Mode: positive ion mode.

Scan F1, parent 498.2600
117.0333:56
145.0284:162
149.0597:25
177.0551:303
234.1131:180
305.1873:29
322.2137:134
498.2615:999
Neutral formula C27H35N3O6 ([M+H]+); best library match Di-feruloyl-spermidine, SMILES COc1cc(C=CC(=O)NCCCCNCCCNC(=O)C=Cc2ccc(O)c(OC)c2)ccc1O. Isomers are not excluded.
Peak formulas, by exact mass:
m/z 145.0284 C9H5O2+
m/z 177.0551 C10H9O3+ feruloyl acylium
m/z 234.1131 C13H16NO3+ from *CCCNC(=O)C=Cc1ccc(O)c(OC)c1
m/z 305.1873 C17H25N2O3+
m/z 322.2137 C17H28N3O3+
m/z 498.2615 C27H36N3O6+ (precursor)

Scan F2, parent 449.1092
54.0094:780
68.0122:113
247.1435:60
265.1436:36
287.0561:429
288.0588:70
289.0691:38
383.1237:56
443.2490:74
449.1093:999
The ion is C21H21O11+.
Peak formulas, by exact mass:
m/z 287.0561 C15H11O6+
m/z 449.1093 C21H21O11+ (precursor)

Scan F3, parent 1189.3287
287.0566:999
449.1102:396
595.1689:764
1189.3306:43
The ion is C54H61O30+.
Peak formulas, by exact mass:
m/z 287.0566 C15H11O6+
m/z 449.1102 C21H21O11+
m/z 1189.3306 C54H61O30+ (precursor)

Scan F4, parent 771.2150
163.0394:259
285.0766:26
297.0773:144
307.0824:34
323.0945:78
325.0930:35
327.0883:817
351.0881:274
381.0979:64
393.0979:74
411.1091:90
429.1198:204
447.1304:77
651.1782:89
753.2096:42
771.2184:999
The ion is C37H39O18+.
Peak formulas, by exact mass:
m/z 163.0394 C9H7O3+
m/z 297.0773 C17H13O5+
m/z 307.0824 C15H15O7+
m/z 325.0930 C15H17O8+
m/z 327.0883 C18H15O6+
m/z 351.0881 C20H15O6+
m/z 381.0979 C21H17O7+
m/z 393.0979 C22H17O7+
m/z 411.1091 C22H19O8+
m/z 429.1198 C22H21O9+
m/z 447.1304 C22H23O10+
m/z 771.2184 C37H39O18+ (precursor)

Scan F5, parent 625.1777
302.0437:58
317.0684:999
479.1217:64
[M+H]+ of isorhamnetin-3-O-rutinoside (C28H32O16); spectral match. COc1cc(-c2oc3cc(O)cc(O)c3c(=O)c2OC2OC(COC3OC(C)C(O)C(O)C3O)C(O)C(O)C2O)ccc1O The isomer Isorhamnetin 3-O-neohesperidoside (COc1cc(-c2oc3cc(O)cc(O)c3c(=O)c2OC2OC(CO)C(O)C(O)C2OC2OC(C)C(O)C(O)C2O)ccc1O) fits about as well.
Peak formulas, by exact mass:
m/z 479.1217 C22H23O12+

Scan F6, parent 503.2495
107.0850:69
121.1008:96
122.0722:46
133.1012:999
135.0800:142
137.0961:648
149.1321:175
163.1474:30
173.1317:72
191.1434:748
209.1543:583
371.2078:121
C24H39O11+; most likely C24H38O11 as [M+H]+. No structure assigned.
Possible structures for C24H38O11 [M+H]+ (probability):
0.27 Eriojaposide A, CC1=CC(=O)CC(C)(C)C1C=CC(C)OC1OC(COC2OCC(O)C(O)C2O)C(O)C(O)C1O
0.10 CC1=CC(=O)CC(C)(C)C1C=CC(C)OC1OC(COC2OC(CO)C(O)C2O)C(O)C(O)C1O
0.08 3-Oxo-alpha-ionol 9-[apiosyl-(1->6)-glucoside], CC1=CC(=O)CC(C)(C)C1C=CC(C)OC1OC(COC2OCC(O)(CO)C2O)C(O)C(O)C1O
0.55 not listed
Peak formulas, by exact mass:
m/z 107.0850 C8H11+
m/z 121.1008 C9H13+
m/z 133.1012 C10H13+
m/z 135.0800 C9H11O+
m/z 137.0961 C9H13O+
m/z 149.1321 C11H17+
m/z 191.1434 C13H19O+
m/z 209.1543 C13H21O2+
m/z 371.2078 C19H31O7+

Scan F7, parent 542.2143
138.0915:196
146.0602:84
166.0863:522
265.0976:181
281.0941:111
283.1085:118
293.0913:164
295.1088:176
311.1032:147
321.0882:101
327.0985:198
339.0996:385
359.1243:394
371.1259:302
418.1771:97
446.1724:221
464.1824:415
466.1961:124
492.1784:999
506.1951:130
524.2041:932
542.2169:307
C27H32N3O9+; most likely C27H31N3O9 as [M+H]+. No structure assigned.
Peak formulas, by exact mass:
m/z 138.0915 C8H12NO+
m/z 146.0602 C9H8NO+
m/z 166.0863 C9H12NO2+
m/z 265.0976 C16H13N2O2+
m/z 281.0941 C19H11N3+•
m/z 283.1085 C16H15N2O3+
m/z 293.0913 C17H13N2O3+
m/z 295.1088 C17H15N2O3+
m/z 311.1032 C17H15N2O4+
m/z 321.0882 C18H13N2O4+
m/z 327.0985 C17H15N2O5+
m/z 339.0996 C18H15N2O5+
m/z 359.1243 C18H19N2O6+
m/z 371.1259 C19H19N2O6+
m/z 418.1771 C24H24N3O4+
m/z 446.1724 C25H24N3O5+ loss of C2H8O4
m/z 464.1824 C25H26N3O6+ loss of C2H6O3
m/z 492.1784 C26H26N3O7+ loss of CH6O2
m/z 506.1951 C27H28N3O7+ loss of 2 H2O
m/z 524.2041 C27H30N3O8+ loss of H2O
m/z 542.2169 C27H32N3O9+ (precursor)

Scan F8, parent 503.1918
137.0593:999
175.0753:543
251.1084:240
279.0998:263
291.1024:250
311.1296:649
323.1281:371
The ion is C26H31O10+.
Peak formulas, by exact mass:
m/z 137.0593 C8H9O2+
m/z 175.0753 C11H11O2+
m/z 251.1084 C17H15O2+
m/z 291.1024 C19H15O3+
m/z 311.1296 C19H19O4+
m/z 323.1281 C20H19O4+

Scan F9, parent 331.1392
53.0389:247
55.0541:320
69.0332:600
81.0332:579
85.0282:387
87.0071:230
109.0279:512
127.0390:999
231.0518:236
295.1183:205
Ion formula probably C15H23O8+.
Peak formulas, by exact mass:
m/z 53.0389 C4H5+
m/z 55.0541 C4H7+
m/z 69.0332 C4H5O+
m/z 81.0332 C5H5O+
m/z 85.0282 C4H5O2+
m/z 87.0071 C3H3O3+
m/z 109.0279 C6H5O2+
m/z 127.0390 C6H7O3+
m/z 295.1183 C15H19O6+ loss of 2 H2O

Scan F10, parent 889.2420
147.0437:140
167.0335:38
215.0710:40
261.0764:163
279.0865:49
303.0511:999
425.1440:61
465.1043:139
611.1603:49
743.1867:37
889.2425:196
The ion is C41H45O22+.
Peak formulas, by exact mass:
m/z 147.0437 C9H7O2+
m/z 261.0764 C14H13O5+
m/z 279.0865 C14H15O6+
m/z 303.0511 C15H11O7+
m/z 425.1440 C20H25O10+
m/z 465.1043 C21H21O12+
m/z 611.1603 C27H31O16+
m/z 889.2425 C41H45O22+ (precursor)

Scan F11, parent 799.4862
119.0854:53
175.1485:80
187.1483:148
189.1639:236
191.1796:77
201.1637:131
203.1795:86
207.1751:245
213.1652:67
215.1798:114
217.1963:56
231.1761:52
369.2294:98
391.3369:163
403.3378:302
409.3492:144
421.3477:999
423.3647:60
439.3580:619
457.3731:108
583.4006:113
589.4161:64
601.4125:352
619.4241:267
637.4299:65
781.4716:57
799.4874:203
C42H71O14+; most likely C42H70O14 as [M+H]+. No structure assigned.
Peak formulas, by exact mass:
m/z 119.0854 C9H11+
m/z 175.1485 C13H19+
m/z 187.1483 C14H19+
m/z 189.1639 C14H21+
m/z 191.1796 C14H23+
m/z 201.1637 C15H21+
m/z 203.1795 C15H23+
m/z 207.1751 C14H23O+
m/z 213.1652 C16H21+
m/z 215.1798 C16H23+
m/z 217.1963 C16H25+
m/z 369.2294 C20H33O6+
m/z 391.3369 C29H43+
m/z 403.3378 C30H43+
m/z 409.3492 C29H45O+
m/z 421.3477 C30H45O+
m/z 423.3647 C30H47O+
m/z 439.3580 C30H47O2+
m/z 601.4125 C36H57O7+
m/z 619.4241 C36H59O8+
m/z 637.4299 C36H61O9+
m/z 781.4716 C42H69O13+ loss of H2O
m/z 799.4874 C42H71O14+ (precursor)

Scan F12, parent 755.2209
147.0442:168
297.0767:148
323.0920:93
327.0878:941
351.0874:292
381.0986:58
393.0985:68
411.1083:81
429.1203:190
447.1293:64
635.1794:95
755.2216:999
C37H39O17+; most likely C37H38O17 as [M+H]+. No structure assigned.
Possible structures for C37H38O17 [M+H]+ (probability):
0.18 COc1cc2oc(-c3ccc(O)cc3)cc(=O)c2c(O)c1C1OC(CO)C(O)C(O)C1OC1OC(COC(=O)C=Cc2ccc(O)cc2)C(O)C(O)C1O
0.82 not listed
Peak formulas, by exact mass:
m/z 147.0442 C9H7O2+
m/z 297.0767 C17H13O5+
m/z 323.0920 C19H15O5+
m/z 327.0878 C18H15O6+
m/z 351.0874 C20H15O6+
m/z 381.0986 C21H17O7+
m/z 393.0985 C22H17O7+
m/z 411.1083 C22H19O8+
m/z 429.1203 C22H21O9+
m/z 447.1293 C22H23O10+
m/z 635.1794 C33H31O13+
m/z 755.2216 C37H39O17+ (precursor)

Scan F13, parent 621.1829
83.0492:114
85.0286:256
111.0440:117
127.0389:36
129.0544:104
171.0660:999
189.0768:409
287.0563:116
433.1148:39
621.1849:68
C29H33O15+; most likely C29H32O15 as [M+H]+. No structure assigned. Likely class: Flavonoids.
Possible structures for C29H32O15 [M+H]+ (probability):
0.45 CC(=O)OC1C(Oc2c(-c3ccc(O)cc3)oc3cc(OC4OC(C)C(O)C(O)C4O)cc(O)c3c2=O)OC(C)C(O)C1O
0.05 CC(=O)OC1C(Oc2cc(O)c3c(=O)c(OC4OC(C)C(O)C(O)C4O)c(-c4ccc(O)cc4)oc3c2)OC(C)C(O)C1O (in silico)
0.50 not listed
Peak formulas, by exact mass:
m/z 83.0492 C5H7O+
m/z 85.0286 C4H5O2+
m/z 111.0440 C6H7O2+
m/z 129.0544 C6H9O3+
m/z 171.0660 C8H11O4+
m/z 189.0768 C8H13O5+
m/z 287.0563 C15H11O6+
m/z 621.1849 C29H33O15+ (precursor)

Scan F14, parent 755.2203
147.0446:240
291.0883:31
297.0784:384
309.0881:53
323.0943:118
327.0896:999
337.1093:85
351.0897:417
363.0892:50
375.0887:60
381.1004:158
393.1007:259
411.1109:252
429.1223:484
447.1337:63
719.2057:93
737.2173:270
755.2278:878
Unassigned.

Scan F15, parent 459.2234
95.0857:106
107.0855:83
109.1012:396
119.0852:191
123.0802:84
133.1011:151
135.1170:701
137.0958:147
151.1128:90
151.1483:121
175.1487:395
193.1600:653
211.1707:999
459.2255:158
The ion is C22H35O10+.
Peak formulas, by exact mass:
m/z 95.0857 C7H11+
m/z 107.0855 C8H11+
m/z 109.1012 C8H13+
m/z 119.0852 C9H11+
m/z 123.0802 C8H11O+
m/z 133.1011 C10H13+
m/z 135.1170 C10H15+
m/z 137.0958 C9H13O+
m/z 151.1128 C10H15O+
m/z 151.1483 C11H19+
m/z 175.1487 C13H19+
m/z 193.1600 C13H21O+
m/z 211.1707 C13H23O2+
m/z 459.2255 C22H35O10+ (precursor)

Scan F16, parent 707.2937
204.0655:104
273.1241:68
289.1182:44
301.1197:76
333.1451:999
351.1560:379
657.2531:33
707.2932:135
Formula C27H47NO17S ([M+NH4]+), rings plus double bonds: 5. No structure assigned.
Peak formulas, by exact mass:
m/z 204.0655 C11H10NO3+
m/z 273.1241 C15H17N2O3+
m/z 289.1182 C15H17N2O4+
m/z 301.1197 C16H17N2O4+
m/z 333.1451 C17H21N2O5+
m/z 351.1560 C17H23N2O6+
m/z 707.2932 C27H51N2O17S+ (precursor)

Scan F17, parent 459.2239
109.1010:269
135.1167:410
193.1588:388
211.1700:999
The ion is C22H35O10+.
Peak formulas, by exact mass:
m/z 109.1010 C8H13+
m/z 135.1167 C10H15+
m/z 193.1588 C13H21O+
m/z 211.1700 C13H23O2+

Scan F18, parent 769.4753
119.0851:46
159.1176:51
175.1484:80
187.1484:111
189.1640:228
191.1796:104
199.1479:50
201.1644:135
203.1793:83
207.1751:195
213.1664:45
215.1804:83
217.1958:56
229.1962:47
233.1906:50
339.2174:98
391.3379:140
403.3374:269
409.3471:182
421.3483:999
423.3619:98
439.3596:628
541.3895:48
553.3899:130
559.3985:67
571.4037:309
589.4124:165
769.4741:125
C41H69O13+; most likely C41H68O13 as [M+H]+. No structure assigned.
Peak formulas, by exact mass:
m/z 119.0851 C9H11+
m/z 159.1176 C12H15+
m/z 175.1484 C13H19+
m/z 187.1484 C14H19+
m/z 189.1640 C14H21+
m/z 191.1796 C14H23+
m/z 199.1479 C15H19+
m/z 201.1644 C15H21+
m/z 203.1793 C15H23+
m/z 207.1751 C14H23O+
m/z 215.1804 C16H23+
m/z 217.1958 C16H25+
m/z 229.1962 C17H25+
m/z 233.1906 C16H25O+
m/z 339.2174 C19H31O5+
m/z 391.3379 C29H43+
m/z 403.3374 C30H43+
m/z 409.3471 C29H45O+
m/z 421.3483 C30H45O+
m/z 423.3619 C30H47O+
m/z 439.3596 C30H47O2+
m/z 541.3895 C34H53O5+
m/z 559.3985 C34H55O6+
m/z 571.4037 C28H59O11+
m/z 589.4124 C35H57O7+
m/z 769.4741 C41H69O13+ (precursor)

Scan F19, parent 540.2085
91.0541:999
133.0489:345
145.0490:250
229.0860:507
The ion is C25H34NO12+.
Possible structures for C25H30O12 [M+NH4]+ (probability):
0.15 O=C(OCc1ccccc1)c1ccccc1OC1OC(CO)C(O)C(O)C1OC1OCC(O)(CO)C1O
0.85 not listed
Peak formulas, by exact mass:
m/z 91.0541 C7H7+
m/z 133.0489 C5H9O4+
m/z 145.0490 C6H9O4+
m/z 229.0860 C14H13O3+

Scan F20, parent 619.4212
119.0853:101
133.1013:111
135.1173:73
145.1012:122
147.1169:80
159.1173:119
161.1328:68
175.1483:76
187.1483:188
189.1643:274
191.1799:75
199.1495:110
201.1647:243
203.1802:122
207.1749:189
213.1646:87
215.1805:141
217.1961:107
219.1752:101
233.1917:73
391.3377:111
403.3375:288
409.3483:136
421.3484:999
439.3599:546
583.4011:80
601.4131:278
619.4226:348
C36H59O8+; most likely C36H58O8 as [M+H]+. No structure assigned.
Peak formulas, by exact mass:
m/z 119.0853 C9H11+
m/z 133.1013 C10H13+
m/z 135.1173 C10H15+
m/z 145.1012 C11H13+
m/z 147.1169 C11H15+
m/z 159.1173 C12H15+
m/z 161.1328 C12H17+
m/z 175.1483 C13H19+
m/z 187.1483 C14H19+
m/z 189.1643 C14H21+
m/z 191.1799 C14H23+
m/z 199.1495 C15H19+
m/z 201.1647 C15H21+
m/z 203.1802 C15H23+
m/z 207.1749 C14H23O+
m/z 213.1646 C16H21+
m/z 215.1805 C16H23+
m/z 217.1961 C16H25+
m/z 219.1752 C15H23O+
m/z 391.3377 C29H43+
m/z 409.3483 C29H45O+
m/z 421.3484 C30H45O+
m/z 439.3599 C30H47O2+
m/z 583.4011 C36H55O6+ loss of 2 H2O
m/z 601.4131 C36H57O7+ loss of H2O
m/z 619.4226 C36H59O8+ (precursor)
